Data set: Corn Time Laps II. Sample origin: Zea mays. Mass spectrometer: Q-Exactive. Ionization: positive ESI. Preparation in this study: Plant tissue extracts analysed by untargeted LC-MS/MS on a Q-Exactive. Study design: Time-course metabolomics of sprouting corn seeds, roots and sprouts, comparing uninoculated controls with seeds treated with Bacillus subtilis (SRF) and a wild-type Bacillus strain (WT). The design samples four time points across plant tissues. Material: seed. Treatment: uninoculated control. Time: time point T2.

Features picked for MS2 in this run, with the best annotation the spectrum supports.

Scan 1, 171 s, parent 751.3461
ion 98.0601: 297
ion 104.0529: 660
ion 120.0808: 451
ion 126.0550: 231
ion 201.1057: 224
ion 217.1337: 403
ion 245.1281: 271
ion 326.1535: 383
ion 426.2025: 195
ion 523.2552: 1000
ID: Likely formula C38H50N6O8S ([M+H]+, ion C38H51N6O8S+). Class: Polypeptides. Confidence 0.98.
Chance of each structure for C38H50N6O8S [M+H]+: 0.20 CSCCC(N)C(=O)N1CCCC1C(=O)N1CCCC1C(=O)N1CCCC1C(=O)NC(Cc1ccccc1)C(=O)NC(Cc1ccc(O)cc1)C(=O)O (in silico) | 0.80 none of these

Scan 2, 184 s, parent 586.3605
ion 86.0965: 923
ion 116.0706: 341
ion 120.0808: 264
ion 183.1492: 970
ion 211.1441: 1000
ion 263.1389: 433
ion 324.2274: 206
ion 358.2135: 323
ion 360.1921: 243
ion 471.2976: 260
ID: Fragment formulas: 211.1441 C11H19N2O2+, 183.1492 C10H19N2O+, 86.0965 C5H12N+. Likely formula C31H47N5O6 ([M+H]+, ion C31H48N5O6+). Class: Polypeptides. Confidence 0.98.

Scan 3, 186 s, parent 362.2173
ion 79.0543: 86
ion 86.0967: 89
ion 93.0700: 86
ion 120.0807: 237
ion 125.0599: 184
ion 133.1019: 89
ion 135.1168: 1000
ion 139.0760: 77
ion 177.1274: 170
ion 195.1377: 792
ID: Main product ions: 195.1377 C12H19O2+, 135.1168 C10H15+, 125.0599 C7H9O2+. Tentative composition C17H32NO7+. Confidence 0.72.

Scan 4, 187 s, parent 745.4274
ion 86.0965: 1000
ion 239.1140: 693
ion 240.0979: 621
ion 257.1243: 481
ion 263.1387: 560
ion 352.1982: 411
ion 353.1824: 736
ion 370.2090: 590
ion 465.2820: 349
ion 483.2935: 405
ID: Peaks explained: 263.1387 C14H19N2O3+, 86.0965 C5H12N+. Likely formula C36H56N8O9 ([M+H]+, ion C36H57N8O9+). Class: Polypeptides. Confidence 0.99.

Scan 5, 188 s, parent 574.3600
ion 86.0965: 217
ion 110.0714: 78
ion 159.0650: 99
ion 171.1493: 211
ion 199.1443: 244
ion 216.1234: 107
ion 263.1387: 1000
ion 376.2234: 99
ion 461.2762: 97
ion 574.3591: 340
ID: Main product ions: 376.2234 C20H30N3O4+, 263.1387 C14H19N2O3+, 199.1443 C10H19N2O2+, 171.1493 C9H19N2O+, 159.0650 C7H11O4+, 86.0965 C5H12N+. Likely formula C30H47N5O6 ([M+H]+, ion C30H48N5O6+). Class: Polypeptides. Confidence 0.98.

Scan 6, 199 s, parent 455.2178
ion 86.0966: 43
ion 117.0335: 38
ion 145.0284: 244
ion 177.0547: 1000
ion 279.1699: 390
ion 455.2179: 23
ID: Level 3: related to the [M+H]+ ion of Diferuloyl putrescine, COc1cc(C=CC(=O)NCCCCNC(=O)C=Cc2ccc(O)c(OC)c2)ccc1O, with +CH2 (+14.0157 Da). Formula C25H30N2O6, [M+H]+. Probably one more CH2 (methylated form or homolog); the site is not known. The link is tentative.

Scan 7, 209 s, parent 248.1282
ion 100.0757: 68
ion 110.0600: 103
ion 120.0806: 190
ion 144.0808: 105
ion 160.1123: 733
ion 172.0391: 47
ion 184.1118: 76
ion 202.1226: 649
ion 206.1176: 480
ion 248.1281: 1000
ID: Peaks explained: 202.1226 C13H16NO+, 160.1123 C11H14N+. Likely formula C14H17NO3 ([M+H]+, ion C14H18NO3+). Class: Carboxylic acids and derivatives. Confidence 0.97.
Chance of each structure for C14H17NO3 [M+H]+: 0.44 2-(4-oxopent-2-en-2-ylamino)-3-phenylpropanoic acid, CC(=O)C=C(C)NC(Cc1ccccc1)C(=O)O | 0.56 none of these

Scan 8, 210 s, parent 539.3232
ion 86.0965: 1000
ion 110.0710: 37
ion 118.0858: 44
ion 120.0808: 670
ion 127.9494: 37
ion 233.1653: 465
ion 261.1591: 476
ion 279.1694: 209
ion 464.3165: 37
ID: Assigned ions: 279.1694 C15H23N2O3+, 261.1591 C15H21N2O2+, 233.1653 C14H21N2O+, 120.0808 C8H10N+, 118.0858 C5H12NO2+, 86.0965 C5H12N+. Likely formula C30H42N4O5 ([M+H]+, ion C30H43N4O5+). Class: Polypeptides. Confidence 0.98.

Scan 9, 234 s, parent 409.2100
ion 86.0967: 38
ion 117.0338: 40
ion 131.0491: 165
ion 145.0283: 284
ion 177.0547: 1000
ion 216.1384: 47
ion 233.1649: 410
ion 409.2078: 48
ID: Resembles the [M+H]+ spectrum of Diferuloyl putrescine (COc1cc(C=CC(=O)NCCCCNC(=O)C=Cc2ccc(O)c(OC)c2)ccc1O, m/z 441.2020); the precursor differs by -O2. Formula C24H28N2O4, [M+H]+. Reads as two oxygens fewer. Treat the relationship as a lead only.

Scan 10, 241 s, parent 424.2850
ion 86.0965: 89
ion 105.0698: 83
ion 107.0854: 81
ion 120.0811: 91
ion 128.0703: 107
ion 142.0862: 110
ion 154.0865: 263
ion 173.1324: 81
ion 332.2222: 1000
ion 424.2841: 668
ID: Peaks explained: 332.2222 C20H30NO3+, 154.0865 C8H12NO2+, 142.0862 C7H12NO2+, 128.0703 C6H10NO2+. The ion is C27H38NO3+. Confidence 0.98.

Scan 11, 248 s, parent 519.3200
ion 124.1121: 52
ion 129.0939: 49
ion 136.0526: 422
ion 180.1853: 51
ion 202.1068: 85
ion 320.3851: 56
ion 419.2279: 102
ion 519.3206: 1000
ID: No confident match or formula.

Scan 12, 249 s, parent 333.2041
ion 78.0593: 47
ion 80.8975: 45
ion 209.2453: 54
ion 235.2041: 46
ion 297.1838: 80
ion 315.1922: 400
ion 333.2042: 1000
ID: The ion is C18H30NaO4+. This ion alone may not settle the call. Confidence 0.91.

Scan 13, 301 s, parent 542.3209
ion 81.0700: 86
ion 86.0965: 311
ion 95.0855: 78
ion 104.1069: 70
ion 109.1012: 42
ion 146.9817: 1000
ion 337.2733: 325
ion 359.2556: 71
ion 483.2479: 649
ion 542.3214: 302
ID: Fragment formulas: 483.2479 C23H41NaO7P+, 146.9817 C2H5NaO4P+. The ion is C26H50NNaO7P+. Class: Glycerophospholipids. Confidence 0.98.

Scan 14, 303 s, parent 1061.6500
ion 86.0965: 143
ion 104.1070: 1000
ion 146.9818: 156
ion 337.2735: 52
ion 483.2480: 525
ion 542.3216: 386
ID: Fragments: 146.9818 C2H5NaO4P+, 104.1070 C5H14NO+, 86.0965 C5H12N+. The ion is C52H100N2NaO14P2+. Class: Glycerophospholipids. Confidence 0.91.

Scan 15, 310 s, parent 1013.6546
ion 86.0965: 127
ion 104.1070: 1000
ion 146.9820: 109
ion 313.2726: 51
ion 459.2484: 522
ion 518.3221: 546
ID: Main product ions: 104.1070 C5H14NO+, 86.0965 C5H12N+. The ion is C48H100N2NaO14P2+. Class: Glycerophospholipids. Confidence 0.99.

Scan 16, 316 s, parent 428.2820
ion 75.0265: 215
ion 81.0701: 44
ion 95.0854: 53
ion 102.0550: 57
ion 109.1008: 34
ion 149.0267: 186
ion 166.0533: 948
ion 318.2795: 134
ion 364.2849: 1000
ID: Fragment formulas: 364.2849 C22H38NO3+, 166.0533 C5H12NO3S+, 149.0267 C5H9O3S+, 75.0265 C3H7S+. Likely formula C23H41NO4S ([M+H]+, ion C23H42NO4S+). Class: Carboxylic acids and derivatives. Confidence 0.98.

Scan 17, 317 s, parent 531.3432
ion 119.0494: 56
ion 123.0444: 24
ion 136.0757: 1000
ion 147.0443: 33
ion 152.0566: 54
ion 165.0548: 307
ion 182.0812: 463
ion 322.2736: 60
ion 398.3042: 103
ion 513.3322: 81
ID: Peaks explained: 182.0812 C9H12NO3+, 136.0757 C8H10NO+. Likely formula C30H46N2O6 ([M+H]+, ion C30H47N2O6+). Class: Carboxylic acids and derivatives. Confidence 1.00.
Chance of each structure for C30H46N2O6 [M+H]+: 0.13 CCCCCC=CCC=CCCCCCCCC(=O)NC(CO)C(=O)NC(Cc1ccc(O)cc1)C(=O)O (in silico) | 0.10 CCCCCC=CCC=CCCCCCCCC(=O)NC(Cc1ccc(O)cc1)C(=O)NC(CO)C(=O)O (in silico) | 0.77 none of these

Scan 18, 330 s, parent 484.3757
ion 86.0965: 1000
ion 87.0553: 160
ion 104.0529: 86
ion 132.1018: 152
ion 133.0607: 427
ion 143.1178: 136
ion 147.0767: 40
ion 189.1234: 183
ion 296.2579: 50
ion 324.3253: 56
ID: Assigned ions: 189.1234 C8H17N2O3+, 133.0607 C4H9N2O3+, 86.0965 C5H12N+. Likely formula C26H49N3O5 ([M+H]+, ion C26H50N3O5+). Confidence 0.99.

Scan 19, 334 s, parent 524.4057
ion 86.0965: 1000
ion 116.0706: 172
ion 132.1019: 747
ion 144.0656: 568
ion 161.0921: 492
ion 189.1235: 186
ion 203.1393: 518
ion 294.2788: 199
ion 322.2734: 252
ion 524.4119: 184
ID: Likely formula C29H53N3O5 ([M+H]+, ion C29H54N3O5+). Confidence 0.99.

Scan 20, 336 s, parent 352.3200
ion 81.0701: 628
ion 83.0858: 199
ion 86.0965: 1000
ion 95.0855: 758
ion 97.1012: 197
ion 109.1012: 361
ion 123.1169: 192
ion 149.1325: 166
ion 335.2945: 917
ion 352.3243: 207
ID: Main product ions: 335.2945 C22H39O2+, 109.1012 C8H13+, 95.0855 C7H11+, 81.0701 C6H9+. The ion is C22H42NO2+. Confidence 1.00.

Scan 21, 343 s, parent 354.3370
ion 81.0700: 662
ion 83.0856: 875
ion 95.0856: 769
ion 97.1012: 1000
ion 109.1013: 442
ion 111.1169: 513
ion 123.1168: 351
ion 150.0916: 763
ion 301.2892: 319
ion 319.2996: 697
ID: Main product ions: 97.1012 C7H13+, 83.0856 C6H11+. The ion is C22H44NO2+. Confidence 0.96.

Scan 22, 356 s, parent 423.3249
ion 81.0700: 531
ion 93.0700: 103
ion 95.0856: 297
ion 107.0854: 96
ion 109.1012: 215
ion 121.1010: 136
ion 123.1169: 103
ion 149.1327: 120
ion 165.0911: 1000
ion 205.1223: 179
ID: Assigned ions: 165.0911 C10H13O2+, 95.0856 C7H11+, 81.0700 C6H9+. The ion is C29H43O2+. Class: Prenol lipids. Confidence 1.00.
Chance of each structure: 0.30 Vatiquinone, CC(C)=CCCC(C)=CCCC(C)=CCCC(C)(O)CCC1=C(C)C(=O)C(C)=C(C)C1=O as [M+H-H2O]+ | 0.10 CC(C)=CCCC(C)=CC=CC(C)=CCCC1(C)CCc2c(C)c(O)c(C)c(C)c2O1 as [M+H]+ | 0.60 none of these

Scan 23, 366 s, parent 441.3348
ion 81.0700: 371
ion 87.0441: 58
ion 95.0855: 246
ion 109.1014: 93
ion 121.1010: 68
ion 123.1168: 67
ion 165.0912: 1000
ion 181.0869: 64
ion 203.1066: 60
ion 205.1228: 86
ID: Main product ions: 165.0912 C10H13O2+, 81.0700 C6H9+. The ion is C29H45O3+. Class: Prenol lipids. Confidence 1.00.
Chance of each structure for C29H44O3 [M+H]+: 0.23 13'-hydroxy-alpha-tocotrienol, CC(=CCCC(C)=CCCC(C)=CCCC1(C)CCc2c(C)c(O)c(C)c(C)c2O1)CO | 0.09 CC(C)=CCC(=O)C(C)CCCC(C)=CCCC1(C)CCc2c(C)c(O)c(C)c(C)c2O1 (in silico) | 0.04 CC(C)=CCCC(C)=CCCC(C)=CCCC1(C)CCc2c(C)c(OO)c(C)c(C)c2O1 | 0.03 CC(=CCCC(C)=CCCC(C)CCc1c(C)c(O)c(C)c(C)c1O)CCC=C1COC1 | 0.61 none of these

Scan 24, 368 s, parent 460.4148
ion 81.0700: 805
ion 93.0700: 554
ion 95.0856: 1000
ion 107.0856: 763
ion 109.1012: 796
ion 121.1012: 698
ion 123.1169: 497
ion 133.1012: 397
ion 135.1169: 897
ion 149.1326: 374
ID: Likely formula C30H50O2 ([M+NH4]+, ion C30H54NO2+). Class: Prenol lipids. Confidence 0.95.
Chance of each structure for C30H50O2 [M+NH4]+: 0.20 diepoxysqualene, CC(=CCCC=C(C)CCC=C(C)CCC1OC1(C)C)CCC=C(C)CCC1OC1(C)C | 0.03 CC(=CCCC=C(C)CCC1OC1(C)C)CCC=C(C)CCC=C(C)CCC1OC1(C)C | 0.77 none of these

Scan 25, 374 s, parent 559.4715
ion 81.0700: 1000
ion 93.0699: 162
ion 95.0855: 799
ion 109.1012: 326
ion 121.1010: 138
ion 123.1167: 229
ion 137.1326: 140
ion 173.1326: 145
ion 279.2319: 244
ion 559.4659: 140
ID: Fragments: 279.2319 C18H31O2+, 123.1167 C9H15+, 109.1012 C8H13+, 95.0855 C7H11+, 93.0699 C7H9+, 81.0700 C6H9+. The ion is C36H63O4+. Class: Fatty Acyls. Confidence 0.98.

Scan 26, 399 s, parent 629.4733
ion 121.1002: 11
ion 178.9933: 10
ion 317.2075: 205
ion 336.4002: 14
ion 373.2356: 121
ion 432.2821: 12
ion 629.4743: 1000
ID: Fragment formulas: 373.2356 C21H34NaO4+, 317.2075 C18H30NaO3+, 121.1002 C9H13+. Tentative composition C37H66NaO6+.

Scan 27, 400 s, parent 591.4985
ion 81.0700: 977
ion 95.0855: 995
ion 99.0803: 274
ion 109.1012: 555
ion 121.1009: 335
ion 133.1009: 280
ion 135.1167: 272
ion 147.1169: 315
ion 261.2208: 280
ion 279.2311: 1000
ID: Fragment formulas: 279.2311 C18H31O2+, 109.1012 C8H13+, 95.0855 C7H11+, 81.0700 C6H9+. Tentative composition C37H67O5+. Confidence 0.80.

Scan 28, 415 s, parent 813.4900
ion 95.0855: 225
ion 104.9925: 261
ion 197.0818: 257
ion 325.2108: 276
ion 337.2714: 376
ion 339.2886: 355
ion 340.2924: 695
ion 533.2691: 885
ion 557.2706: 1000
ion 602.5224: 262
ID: Not annotated.

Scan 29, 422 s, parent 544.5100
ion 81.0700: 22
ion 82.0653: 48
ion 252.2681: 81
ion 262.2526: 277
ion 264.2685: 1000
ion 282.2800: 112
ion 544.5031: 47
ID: Assigned ions: 264.2685 C18H34N+, 262.2526 C18H32N+. Level 3: Cer 18:1;O2/18:2 | C36H67NO3 | [M+H-H2O]+.
